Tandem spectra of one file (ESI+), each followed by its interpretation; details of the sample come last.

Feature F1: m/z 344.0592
large (> 25 %): 153.018 [C7H5O4+] / 192.048 [C10H10NOS+] / 218.028 [C11H8NO2S+] / 344.059 [precursor]
small (≤ 25 %): 64.888 / 70.066 / 91.887 / 99.081 / 159.068 / 166.032 [C8H8NOS+] / 171.029 [C7H7O5+] / 172.039 [C10H6NO2+] / 178.033 [C9H8NOS+] / 179.034 [C9H7O4+] / 185.046 / 242.026 [C13H8NO2S+] / 302.051 / 326.046 / 340.142
Call: Likely formula C17H13NO5S ([M+H]+, ion C17H14NO5S+). Class: Flavonoids. RT = 457 s

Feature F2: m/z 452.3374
large (> 25 %): 71.086 [C5H11+] / 149.024 [C8H5O3+]
small (≤ 25 %): 57.070 [C4H9+] / 69.070 [C5H9+] / 73.023 / 111.117 [C8H15+] / 129.128 [C8H17O+] / 139.943 / 157.835 / 167.034 [C8H7O4+] / 170.170
Call: Likely formula C26H42O5 ([M+NH4]+, ion C26H46NO5+). Class: Benzene and substituted derivatives. RT = 700 s

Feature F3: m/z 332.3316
large (> 25 %): 91.054 [C7H7+] / 332.331 [precursor]
small (≤ 25 %): 58.066 [C3H8N+] / 240.269 [C16H34N+] / 240.294 / 314.258
Call: Ion formula C23H42N+; adduct and structure open. Class: Benzene and substituted derivatives. RT = 629 s

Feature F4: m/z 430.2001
large (> 25 %): 70.066 [C4H8N+] / 229.155 [C11H21N2O3+]
small (≤ 25 %): 61.011 [C2H5S+] / 89.923 / 118.088 / 155.848 / 174.059 [C7H12NO2S+] / 183.151 / 299.107 [C13H19N2O4S+]
Call: Likely formula C19H31N3O6S ([M+H]+, ion C19H32N3O6S+). RT = 410 s

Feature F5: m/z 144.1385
large (> 25 %): 144.138 [precursor]
small (≤ 25 %): 56.050 / 58.066 [C3H8N+] / 70.065 [C4H8N+] / 72.081 [C4H10N+] / 74.097 [C4H12N+] / 81.070 / 84.960 / 86.097 [C5H12N+] / 98.097 [C6H12N+] / 100.112 [C6H14N+] / 102.948 / 102.970 / 115.119 / 116.107 [C6H14NO+] / 116.972 / 126.128 [C8H16N+] / 129.115
Call: Ion formula C8H18NO+; adduct and structure open. RT = 35 s.
Candidates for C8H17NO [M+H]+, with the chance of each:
3-(diethylamino)butan-2-one, CCN(CC)C(C)C(C)=O (0.41)
none of these (0.59)

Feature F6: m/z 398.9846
large (> 25 %): 319.028 [C15H11O6S+]
small (≤ 25 %): 153.018 [C7H5O4+] / 166.007 / 199.076 / 206.001 / 278.851 / 286.048 / 289.017 [C14H9O5S+] / 299.004 / 300.004 / 317.011 [C15H9O6S+] / 318.019 / 318.989 / 319.067
Call: Likely formula C15H10O9S2 ([M+H]+, ion C15H11O9S2+). RT = 546 s.
Candidates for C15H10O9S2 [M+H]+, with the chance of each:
O=c1cc(-c2ccc(O)c(O)c2SS(=O)(=O)O)oc2cc(O)cc(O)c12 (in silico) (0.13)
none of these (0.87)

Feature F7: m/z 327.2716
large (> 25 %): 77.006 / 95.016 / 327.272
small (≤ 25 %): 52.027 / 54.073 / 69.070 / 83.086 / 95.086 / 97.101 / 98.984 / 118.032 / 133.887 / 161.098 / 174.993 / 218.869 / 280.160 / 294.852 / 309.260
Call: Unassigned. RT = 688 s

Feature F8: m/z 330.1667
large (> 25 %): 60.045 [C2H6NO+] / 72.081 [C4H10N+] / 86.097 [C5H12N+] / 106.050 [C3H8NO3+] / 197.129 [C10H17N2O2+]
small (≤ 25 %): 70.066 [C4H8N+] / 71.069 / 84.045 [C4H6NO+] / 84.081 / 88.039 [C3H6NO2+] / 102.055 / 120.065 [C4H10NO3+] / 129.066 [C5H9N2O2+] / 129.102 / 141.066 [C6H9N2O2+] / 141.102 [C7H13N2O+] / 144.066 / 171.113 / 171.149 [C9H19N2O+] / 183.150 / 185.166 [C10H21N2O+] / 199.109 [C9H15N2O3+] / 199.144 [C10H19N2O2+] / 201.125 / 211.108 [C10H15N2O3+] / 213.160 [C11H21N2O2+] / 225.124 [C11H17N2O3+] / 230.159 / 231.160 / 312.156 [C14H22N3O5+] / 323.031
Call: Ion formula C14H24N3O6+; adduct and structure open. RT = 150 s

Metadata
MS platform: Q Exactive
Preparation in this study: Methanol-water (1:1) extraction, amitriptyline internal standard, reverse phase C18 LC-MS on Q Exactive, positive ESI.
Medium: diluted BHI
Treatment: reference chemical mix
Run type: medium control
Time: 6 h
Method: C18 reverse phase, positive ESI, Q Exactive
Extract: methanol-water (1:1)
Setting: anaerobic
Dataset: Bacteroides thetaiotaomicron
Keywords: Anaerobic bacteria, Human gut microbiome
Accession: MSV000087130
